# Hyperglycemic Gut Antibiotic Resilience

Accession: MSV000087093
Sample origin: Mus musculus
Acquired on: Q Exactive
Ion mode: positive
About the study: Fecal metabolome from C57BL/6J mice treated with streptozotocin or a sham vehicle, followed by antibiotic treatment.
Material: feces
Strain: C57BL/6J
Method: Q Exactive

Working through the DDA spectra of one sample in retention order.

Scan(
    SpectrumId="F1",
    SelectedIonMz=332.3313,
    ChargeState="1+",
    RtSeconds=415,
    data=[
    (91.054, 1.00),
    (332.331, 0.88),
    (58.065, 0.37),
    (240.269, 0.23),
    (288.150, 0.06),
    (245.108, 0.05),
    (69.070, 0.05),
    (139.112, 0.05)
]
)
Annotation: Benzyl-dimethyl-tetradecylammonium, CCCCCCCCCCCCCC[N+](C)(C)Cc1ccccc1 or a close isomer (C23H42N, [M]+). Likely class: Benzene and substituted derivatives.
Peak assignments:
332.331: C23H42N+ precursor
240.269: C16H34N+ (loss of C7H8)
91.054: C7H7+
69.070: C5H9+
58.065: C3H8N+
Candidates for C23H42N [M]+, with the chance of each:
Benzyl-dimethyl-tetradecylammonium, CCCCCCCCCCCCCC[N+](C)(C)Cc1ccccc1, p=97%
other, p=3%

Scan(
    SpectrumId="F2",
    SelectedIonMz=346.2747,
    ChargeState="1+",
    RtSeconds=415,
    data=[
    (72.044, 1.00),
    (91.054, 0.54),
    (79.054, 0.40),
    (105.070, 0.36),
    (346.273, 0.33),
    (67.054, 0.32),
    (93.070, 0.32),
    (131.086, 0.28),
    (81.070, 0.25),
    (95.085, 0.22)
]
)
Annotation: Composition C22H36NO2+; not identified further.
Peak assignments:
346.273: C22H36NO2+ precursor
131.086: C10H11+
105.070: C8H9+
95.085: C7H11+
93.070: C7H9+
91.054: C7H7+
81.070: C6H9+
79.054: C6H7+
72.044: C3H6NO+
67.054: C5H7+

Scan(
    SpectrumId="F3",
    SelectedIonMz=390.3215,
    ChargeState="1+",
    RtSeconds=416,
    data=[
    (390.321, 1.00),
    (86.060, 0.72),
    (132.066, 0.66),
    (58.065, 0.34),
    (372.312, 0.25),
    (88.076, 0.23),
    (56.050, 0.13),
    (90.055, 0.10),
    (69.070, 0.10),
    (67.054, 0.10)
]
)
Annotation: Ion C21H44NO5+, likely [M+H]+ of C21H43NO5; structure open.
Peak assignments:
390.321: C21H44NO5+ precursor
372.312: C21H42NO4+ (loss of H2O)
132.066: C5H10NO3+
90.055: C3H8NO2+
88.076: C4H10NO+
86.060: C4H8NO+
69.070: C5H9+
67.054: C5H7+
58.065: C3H8N+
56.050: C3H6N+

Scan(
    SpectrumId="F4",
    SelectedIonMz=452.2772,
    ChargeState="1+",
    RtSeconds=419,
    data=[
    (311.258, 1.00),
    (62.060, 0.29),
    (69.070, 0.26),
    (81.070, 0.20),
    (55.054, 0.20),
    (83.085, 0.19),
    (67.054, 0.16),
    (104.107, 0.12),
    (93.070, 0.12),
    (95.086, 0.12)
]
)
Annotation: Lipid: LPE 16:1 (C21H42NO7P, [M+H]+).
Peak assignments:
311.258: C19H35O3+
95.086: C7H11+
93.070: C7H9+
83.085: C6H11+
81.070: C6H9+
69.070: C5H9+
67.054: C5H7+
62.060: C2H8NO+
55.054: C4H7+

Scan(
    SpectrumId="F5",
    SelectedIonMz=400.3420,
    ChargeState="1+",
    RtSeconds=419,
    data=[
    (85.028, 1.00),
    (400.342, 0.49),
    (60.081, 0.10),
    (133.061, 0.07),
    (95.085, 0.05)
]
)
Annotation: Composition C23H46NO4+; not identified further.
Peak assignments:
400.342: C23H46NO4+ precursor
95.085: C7H11+
85.028: C4H5O2+
60.081: C3H10N+

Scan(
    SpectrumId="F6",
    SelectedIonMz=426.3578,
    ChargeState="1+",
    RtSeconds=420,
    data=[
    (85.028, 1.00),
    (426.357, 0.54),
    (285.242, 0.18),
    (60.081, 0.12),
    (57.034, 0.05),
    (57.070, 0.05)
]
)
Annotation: Composition C25H48NO4+; not identified further. Likely class: Fatty Acyls.
Peak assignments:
426.357: C25H48NO4+ precursor
285.242: C17H33O3+
85.028: C4H5O2+
60.081: C3H10N+
57.070: C4H9+
57.034: C3H5O+

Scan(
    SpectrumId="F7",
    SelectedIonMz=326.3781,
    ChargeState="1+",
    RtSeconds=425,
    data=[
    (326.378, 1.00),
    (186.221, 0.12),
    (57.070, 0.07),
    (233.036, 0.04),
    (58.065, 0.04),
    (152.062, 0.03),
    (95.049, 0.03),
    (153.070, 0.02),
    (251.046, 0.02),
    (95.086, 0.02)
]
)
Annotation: Didecyl-dimethylammonium, CCCCCCCCCC[N+](C)(C)CCCCCCCCCC or a close isomer (C22H48N, [M]+). Likely class: Organonitrogen compounds.
Peak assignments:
326.378: C22H48N+ precursor
186.221: C12H28N+
58.065: C3H8N+
57.070: C4H9+
Candidates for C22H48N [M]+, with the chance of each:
Didecyl-dimethylammonium, CCCCCCCCCC[N+](C)(C)CCCCCCCCCC, p=91%
other, p=9%

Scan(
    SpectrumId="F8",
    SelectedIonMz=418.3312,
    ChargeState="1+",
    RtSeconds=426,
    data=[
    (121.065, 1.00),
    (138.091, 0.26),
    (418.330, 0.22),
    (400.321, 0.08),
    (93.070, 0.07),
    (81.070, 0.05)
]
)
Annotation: Ion C26H44NO3+, likely [M+H]+ of C26H43NO3; structure open. Likely class: Phenols.
Peak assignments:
418.330: C26H44NO3+ precursor
400.321: C26H42NO2+ (loss of H2O)
138.091: C8H12NO+
121.065: C8H9O+
93.070: C7H9+
81.070: C6H9+

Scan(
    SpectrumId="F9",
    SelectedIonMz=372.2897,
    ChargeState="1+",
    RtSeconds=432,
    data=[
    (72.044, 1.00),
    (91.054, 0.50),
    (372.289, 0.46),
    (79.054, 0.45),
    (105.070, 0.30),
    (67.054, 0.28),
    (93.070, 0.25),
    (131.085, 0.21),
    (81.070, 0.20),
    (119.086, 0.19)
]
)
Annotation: Composition C24H38NO2+; not identified further.
Peak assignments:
372.289: C24H38NO2+ precursor
131.085: C10H11+
119.086: C9H11+
105.070: C8H9+
93.070: C7H9+
91.054: C7H7+
81.070: C6H9+
79.054: C6H7+
72.044: C3H6NO+
67.054: C5H7+

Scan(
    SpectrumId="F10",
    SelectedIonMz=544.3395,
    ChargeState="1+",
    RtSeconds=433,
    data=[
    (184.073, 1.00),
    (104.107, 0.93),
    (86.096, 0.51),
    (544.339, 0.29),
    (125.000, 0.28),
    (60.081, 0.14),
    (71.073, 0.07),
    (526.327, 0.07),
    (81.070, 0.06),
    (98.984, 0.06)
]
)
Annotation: Lipid: LPC 20:4 (C28H50NO7P, [M+H]+). Double-bond position and branching are not determined.
Peak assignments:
544.339: C28H51NO7P+ precursor
526.327: C28H49NO6P+ (loss of H2O)
184.073: C5H15NO4P+
125.000: C2H6O4P+
104.107: C5H14NO+
98.984: H4O4P+
86.096: C5H12N+
81.070: C6H9+
60.081: C3H10N+

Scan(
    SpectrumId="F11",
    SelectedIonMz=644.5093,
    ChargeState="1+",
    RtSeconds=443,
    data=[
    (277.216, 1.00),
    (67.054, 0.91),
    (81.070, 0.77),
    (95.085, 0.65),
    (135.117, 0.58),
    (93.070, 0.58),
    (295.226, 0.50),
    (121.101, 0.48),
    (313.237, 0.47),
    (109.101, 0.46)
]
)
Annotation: Ion C36H70NO8+, likely [M+NH4]+ of C36H66O8; structure open. Likely class: Fatty Acyls.
Peak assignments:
313.237: C18H33O4+
295.226: C18H31O3+
277.216: C18H29O2+
135.117: C10H15+
121.101: C9H13+
109.101: C8H13+
95.085: C7H11+
93.070: C7H9+
81.070: C6H9+
67.054: C5H7+

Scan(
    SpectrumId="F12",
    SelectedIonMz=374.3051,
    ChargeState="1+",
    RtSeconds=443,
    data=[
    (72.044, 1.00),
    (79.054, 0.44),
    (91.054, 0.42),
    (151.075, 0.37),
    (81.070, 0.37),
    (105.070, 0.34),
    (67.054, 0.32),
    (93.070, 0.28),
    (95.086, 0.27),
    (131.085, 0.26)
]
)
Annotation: Ion formula probably C24H40NO2+.
Peak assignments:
151.075: C9H11O2+
131.085: C10H11+
105.070: C8H9+
95.086: C7H11+
93.070: C7H9+
91.054: C7H7+
81.070: C6H9+
79.054: C6H7+
72.044: C3H6NO+
67.054: C5H7+
